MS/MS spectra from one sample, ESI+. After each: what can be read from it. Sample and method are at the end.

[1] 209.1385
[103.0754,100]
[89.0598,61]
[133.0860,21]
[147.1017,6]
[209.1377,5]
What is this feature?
Composition C9H21O5+; not identified further. Estimated probability 1.00. RT = 171 s

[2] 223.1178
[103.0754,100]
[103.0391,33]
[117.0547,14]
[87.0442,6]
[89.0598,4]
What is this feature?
Composition C9H19O6+; not identified further. Estimated probability 1.00. RT = 173 s

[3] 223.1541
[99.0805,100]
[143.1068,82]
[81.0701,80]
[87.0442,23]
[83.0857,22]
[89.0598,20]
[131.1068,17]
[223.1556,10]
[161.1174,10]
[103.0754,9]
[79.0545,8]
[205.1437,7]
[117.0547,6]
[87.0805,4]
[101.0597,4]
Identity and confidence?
Ion C10H23O5+, likely [M+H]+ of C10H22O5; structure open. Estimated probability 1.00. RT = 194 s

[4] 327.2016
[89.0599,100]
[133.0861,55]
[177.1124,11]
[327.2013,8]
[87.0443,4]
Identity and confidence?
Composition C14H31O8+; not identified further. Class: Organooxygen compounds. Estimated probability 1.00. RT = 168 s

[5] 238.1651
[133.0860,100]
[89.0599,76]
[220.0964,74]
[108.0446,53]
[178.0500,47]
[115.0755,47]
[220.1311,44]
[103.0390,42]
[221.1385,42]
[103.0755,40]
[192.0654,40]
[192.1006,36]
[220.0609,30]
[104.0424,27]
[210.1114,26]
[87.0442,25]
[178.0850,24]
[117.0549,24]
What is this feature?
Composition C10H24NO5+; not identified further. Estimated probability 0.99. RT = 187 s

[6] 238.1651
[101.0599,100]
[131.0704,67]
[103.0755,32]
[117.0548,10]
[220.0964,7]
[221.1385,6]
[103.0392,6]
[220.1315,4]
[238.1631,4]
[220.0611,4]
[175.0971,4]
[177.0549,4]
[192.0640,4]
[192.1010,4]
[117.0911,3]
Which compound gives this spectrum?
Ion C10H24NO5+, likely [M+NH4]+ of C10H20O5; structure open. Estimated probability 0.95. RT = 196 s.
Chance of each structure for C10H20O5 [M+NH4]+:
  ethyl 3-[2-(2-methoxyethoxy)ethoxy]propanoate, CCOC(=O)CCOCCOCCOC (6%)
  1-[2-[2-(2-methoxyethoxy)ethoxy]ethoxy]propan-2-one, COCCOCCOCCOCC(C)=O (in silico) (4%)
  not listed (90%)

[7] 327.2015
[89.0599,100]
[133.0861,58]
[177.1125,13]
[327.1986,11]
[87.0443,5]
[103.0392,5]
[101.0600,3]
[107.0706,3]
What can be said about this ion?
Best structure, with high confidence: heptaethylene glycol, OCCOCCOCCOCCOCCOCCOCCO (C14H30O8, [M+H]+). Estimated probability 0.97. RT = 162 s.
Chance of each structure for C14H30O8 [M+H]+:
  heptaethylene glycol, OCCOCCOCCOCCOCCOCCOCCO (97%)
  not listed (3%)

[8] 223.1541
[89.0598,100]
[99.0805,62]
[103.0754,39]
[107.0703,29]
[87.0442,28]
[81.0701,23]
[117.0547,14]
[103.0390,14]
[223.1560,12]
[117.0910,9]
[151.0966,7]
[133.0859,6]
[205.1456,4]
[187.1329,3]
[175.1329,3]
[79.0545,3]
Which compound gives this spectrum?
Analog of 2,2'-(Oxydimethanediyl)bis(2-ethylpropane-1,3-diol) (CCC(CO)(CO)COCC(CC)(CO)CO); mass difference -28.0313, -C2H4. Formula C10H22O5, [M+H]+. The scaffold is a hypothesis. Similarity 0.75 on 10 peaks. RT = 177 s

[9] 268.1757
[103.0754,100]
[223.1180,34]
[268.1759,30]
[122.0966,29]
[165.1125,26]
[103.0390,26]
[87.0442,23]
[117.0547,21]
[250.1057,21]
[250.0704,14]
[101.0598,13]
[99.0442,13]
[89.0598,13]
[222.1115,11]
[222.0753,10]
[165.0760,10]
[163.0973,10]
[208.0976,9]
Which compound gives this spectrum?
Composition C11H26NO6+; not identified further. Estimated probability 0.94. RT = 174 s

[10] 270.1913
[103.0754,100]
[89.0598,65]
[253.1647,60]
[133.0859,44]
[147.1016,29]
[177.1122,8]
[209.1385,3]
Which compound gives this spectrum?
Best structure, with high confidence: 2,5,8,11,14-Pentaoxahexadecan-16-ol, COCCOCCOCCOCCOCCO (C11H24O6, [M+NH4]+). Estimated probability 0.95. RT = 192 s.
Chance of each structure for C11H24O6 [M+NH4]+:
  2,5,8,11,14-Pentaoxahexadecan-16-ol, COCCOCCOCCOCCOCCO (95%)
  not listed (5%)

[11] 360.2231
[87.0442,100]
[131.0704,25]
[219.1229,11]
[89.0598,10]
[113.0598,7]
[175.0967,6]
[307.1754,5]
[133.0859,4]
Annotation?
Composition C14H34NO9+; not identified further. Another ion of the same compound would help confirm this. Estimated probability 0.93. RT = 186 s

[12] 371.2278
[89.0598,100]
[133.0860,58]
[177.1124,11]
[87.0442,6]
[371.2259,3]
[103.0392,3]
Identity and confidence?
Composition C16H35O9+; not identified further. Estimated probability 0.99. RT = 187 s

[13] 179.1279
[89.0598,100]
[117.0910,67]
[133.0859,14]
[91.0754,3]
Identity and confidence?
Composition C8H19O4+; not identified further. Class: Organooxygen compounds. Estimated probability 1.00. RT = 179 s

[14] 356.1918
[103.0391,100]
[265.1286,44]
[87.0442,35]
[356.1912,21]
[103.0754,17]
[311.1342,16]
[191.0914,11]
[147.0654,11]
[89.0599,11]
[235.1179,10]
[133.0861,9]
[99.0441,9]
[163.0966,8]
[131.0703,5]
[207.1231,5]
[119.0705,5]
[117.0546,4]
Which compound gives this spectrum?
Composition C14H30NO9+; not identified further. Class: Carboxylic acids and derivatives. Estimated probability 0.95. RT = 186 s

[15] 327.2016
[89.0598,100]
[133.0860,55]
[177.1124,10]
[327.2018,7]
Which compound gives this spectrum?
Composition C14H31O8+; not identified further. Class: Organooxygen compounds. Estimated probability 1.00. RT = 198 s

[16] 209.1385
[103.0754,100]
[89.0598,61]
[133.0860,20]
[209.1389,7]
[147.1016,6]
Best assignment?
Composition C9H21O5+; not identified further. Estimated probability 1.00. RT = 165 s

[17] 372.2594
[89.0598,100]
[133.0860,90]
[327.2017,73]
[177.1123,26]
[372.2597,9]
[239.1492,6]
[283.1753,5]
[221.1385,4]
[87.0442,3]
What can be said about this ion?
Ion C16H38NO8+, likely [M+NH4]+ of C16H34O8; structure open. Estimated probability 0.96. RT = 193 s.
Chance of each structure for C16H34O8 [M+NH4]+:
  CCOCCOCCOCCOCCOCCOCCOCCO (20%)
  not listed (80%)

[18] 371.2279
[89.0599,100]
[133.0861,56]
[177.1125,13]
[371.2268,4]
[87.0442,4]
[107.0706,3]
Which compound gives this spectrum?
Composition C16H35O9+; not identified further. Estimated probability 0.99. RT = 193 s

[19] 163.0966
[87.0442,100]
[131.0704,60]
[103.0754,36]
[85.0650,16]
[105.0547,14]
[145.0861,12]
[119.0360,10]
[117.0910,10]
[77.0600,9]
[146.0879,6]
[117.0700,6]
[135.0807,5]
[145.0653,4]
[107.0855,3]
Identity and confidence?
Ion C7H15O4+, likely [M+H]+ of C7H14O4; structure open. Estimated probability 0.97. RT = 191 s

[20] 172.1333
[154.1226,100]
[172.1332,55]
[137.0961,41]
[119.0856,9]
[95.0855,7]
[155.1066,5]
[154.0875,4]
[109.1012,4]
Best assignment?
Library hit: gabapentin; C9H17NO2; [M+H]+; NCC1(CC(=O)O)CCCCC1. RT = 166 s

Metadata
Source given for the study: environmental samples
Acquired on: Q Exactive
Study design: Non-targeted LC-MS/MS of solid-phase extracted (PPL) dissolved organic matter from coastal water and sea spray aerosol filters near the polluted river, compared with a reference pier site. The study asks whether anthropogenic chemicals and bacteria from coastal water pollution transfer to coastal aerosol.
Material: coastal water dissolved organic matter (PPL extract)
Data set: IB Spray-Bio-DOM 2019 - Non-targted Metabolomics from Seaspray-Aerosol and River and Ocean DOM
